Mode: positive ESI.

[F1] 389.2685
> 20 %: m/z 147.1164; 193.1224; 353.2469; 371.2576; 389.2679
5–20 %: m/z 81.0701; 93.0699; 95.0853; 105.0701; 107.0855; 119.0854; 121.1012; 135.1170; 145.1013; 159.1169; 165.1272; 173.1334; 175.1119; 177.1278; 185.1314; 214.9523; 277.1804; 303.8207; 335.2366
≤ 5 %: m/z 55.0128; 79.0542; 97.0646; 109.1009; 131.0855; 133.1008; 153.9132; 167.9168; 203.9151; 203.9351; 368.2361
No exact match. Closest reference: Deoxycholic acid, CC(CCC(=O)O)C1CCC2C3CCC4CC(O)CCC4(C)C3CC(O)C12C ([M+H-H2O]+ 375.2894), shifted by +13.9793 (+O -H2). That gives C24H37O4+. The link is tentative. Retention 297 s.

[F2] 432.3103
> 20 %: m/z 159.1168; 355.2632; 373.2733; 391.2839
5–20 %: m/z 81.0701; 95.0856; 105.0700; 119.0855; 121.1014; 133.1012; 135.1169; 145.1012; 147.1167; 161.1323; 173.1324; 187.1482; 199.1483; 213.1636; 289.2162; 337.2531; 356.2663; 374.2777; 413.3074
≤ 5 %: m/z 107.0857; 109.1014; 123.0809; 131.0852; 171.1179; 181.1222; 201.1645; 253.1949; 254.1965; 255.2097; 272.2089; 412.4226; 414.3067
Composition C26H42NO4+; not identified further. This ion alone may not settle the call. Retention 313 s.

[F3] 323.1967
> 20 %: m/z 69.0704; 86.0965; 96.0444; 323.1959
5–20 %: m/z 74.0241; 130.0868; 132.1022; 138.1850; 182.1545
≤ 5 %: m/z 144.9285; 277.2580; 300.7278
Composition C17H27N2O4+; not identified further. Class: Carboxylic acids and derivatives. Retention 171 s.

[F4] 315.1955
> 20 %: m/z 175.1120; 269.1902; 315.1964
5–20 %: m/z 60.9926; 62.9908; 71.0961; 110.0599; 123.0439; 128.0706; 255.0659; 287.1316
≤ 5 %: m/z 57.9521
Composition C20H27O3+; not identified further. Retention 192 s.

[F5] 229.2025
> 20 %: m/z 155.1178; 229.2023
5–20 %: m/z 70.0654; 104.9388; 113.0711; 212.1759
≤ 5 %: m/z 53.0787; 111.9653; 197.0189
C11H25N4O+; most likely C11H24N4O as [M+H]+. No structure assigned. Retention 149 s.
Candidates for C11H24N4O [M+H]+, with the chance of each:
NCCCNCCCCN1CCCNC1=O (in silico): 0.15
N-(3-aminopropyl)-N'-(3-isocyanatopropyl)butane-1,4-diamine, NCCCNCCCCNCCCN=C=O: 0.03
other: 0.82

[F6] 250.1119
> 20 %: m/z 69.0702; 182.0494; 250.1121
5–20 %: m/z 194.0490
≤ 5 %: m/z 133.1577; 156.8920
C11H16N5S+; most likely C11H15N5S as [M+H]+. No structure assigned. Retention 253 s.
Candidates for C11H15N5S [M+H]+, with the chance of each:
N-(3-methylbut-2-enyl)-2-methylsulfanyl-7H-purin-6-amine, CSc1nc(NCC=C(C)C)c2[nH]cnc2n1: 0.22
other: 0.78

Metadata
Source: Rattus
MS platform: Q Exactive
Study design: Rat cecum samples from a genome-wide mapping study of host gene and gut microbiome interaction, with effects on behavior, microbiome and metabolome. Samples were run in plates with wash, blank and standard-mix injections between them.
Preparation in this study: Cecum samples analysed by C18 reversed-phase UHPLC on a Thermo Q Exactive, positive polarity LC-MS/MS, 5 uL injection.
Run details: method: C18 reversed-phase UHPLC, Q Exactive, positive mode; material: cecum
Data set: SEED - Rat Cecum
MassIVE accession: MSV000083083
